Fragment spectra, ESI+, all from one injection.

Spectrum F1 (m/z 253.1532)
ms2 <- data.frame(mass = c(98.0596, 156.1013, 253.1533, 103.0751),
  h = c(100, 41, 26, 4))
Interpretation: Ion C13H21N2O3+, likely [M+H]+ of C13H20N2O3; structure open. (p = 0.73). Elutes at 191 s.
Peak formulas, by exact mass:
  253.1533 = C13H21N2O3+ (precursor)
  156.1013 = C8H14NO2+ loss of C5H7NO
  103.0751 = C5H11O2+ loss of C8H10N2O
  98.0596 = C5H8NO+ loss of C8H13NO2

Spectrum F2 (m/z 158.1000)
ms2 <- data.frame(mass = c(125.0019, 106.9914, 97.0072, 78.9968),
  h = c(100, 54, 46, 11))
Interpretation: Unknown. Elutes at 196 s.

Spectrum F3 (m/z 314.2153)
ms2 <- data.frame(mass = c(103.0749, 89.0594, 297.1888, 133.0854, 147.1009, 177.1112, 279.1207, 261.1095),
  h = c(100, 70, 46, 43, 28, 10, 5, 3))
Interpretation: Ion C13H32NO7+, likely [M+NH4]+ of C13H28O7; structure open. (p = 0.99). Elutes at 217 s.
Peak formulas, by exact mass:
  297.1888 = C13H29O7+ loss of NH3
  147.1009 = C7H15O3+ loss of C6H17NO4
  133.0854 = C6H13O3+ loss of C7H19NO4
  103.0749 = C5H11O2+
  89.0594 = C4H9O2+
Candidates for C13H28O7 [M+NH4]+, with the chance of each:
  hexaethylene glycol monomethyl ether, COCCOCCOCCOCCOCCOCCO, p=0.46
  not listed, p=0.54

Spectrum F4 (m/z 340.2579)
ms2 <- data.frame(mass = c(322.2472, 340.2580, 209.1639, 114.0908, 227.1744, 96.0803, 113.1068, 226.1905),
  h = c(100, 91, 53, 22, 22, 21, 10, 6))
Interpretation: Composition C18H34N3O3+; not identified further. Likely class: Lactams. (p = 0.99). Elutes at 223 s.
Peak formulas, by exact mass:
  340.2580 = C18H34N3O3+ (precursor)
  322.2472 = C18H32N3O2+ loss of H2O
  227.1744 = C12H23N2O2+ loss of C6H11NO
  226.1905 = C12H24N3O+ loss of C6H10O2
  209.1639 = C12H21N2O+ loss of C6H13NO2
  114.0908 = C6H12NO+
  113.1068 = C6H13N2+
  96.0803 = C6H10N+

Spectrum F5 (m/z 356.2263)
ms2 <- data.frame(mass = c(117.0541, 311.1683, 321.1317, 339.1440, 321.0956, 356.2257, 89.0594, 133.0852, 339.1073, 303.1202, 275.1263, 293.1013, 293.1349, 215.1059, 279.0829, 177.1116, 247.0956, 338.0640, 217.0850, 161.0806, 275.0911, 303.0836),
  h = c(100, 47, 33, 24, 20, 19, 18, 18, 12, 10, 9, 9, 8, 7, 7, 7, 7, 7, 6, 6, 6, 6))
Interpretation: Ion C15H34NO8+, likely [M+NH4]+ of C15H30O8; structure open. (p = 0.93). Elutes at 224 s.
Peak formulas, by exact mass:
  356.2257 = C15H34NO8+ (precursor)
  311.1683 = C13H27O8+ loss of C2H7N
  177.1116 = C8H17O4+ loss of C7H17NO4
  161.0806 = C7H13O4+ loss of C8H21NO4
  133.0852 = C6H13O3+
  117.0541 = C5H9O3+
  89.0594 = C4H9O2+

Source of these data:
Source given for the study: environmental samples
Acquired on: Q Exactive
Preparation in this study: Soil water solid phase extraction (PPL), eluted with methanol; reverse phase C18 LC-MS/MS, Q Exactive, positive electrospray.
Setting: Amazon rain-forest soil
Extract: solid phase extraction (PPL), methanol
Method: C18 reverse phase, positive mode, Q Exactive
Material: soil dissolved organic matter
Title: Soil DOM
Repository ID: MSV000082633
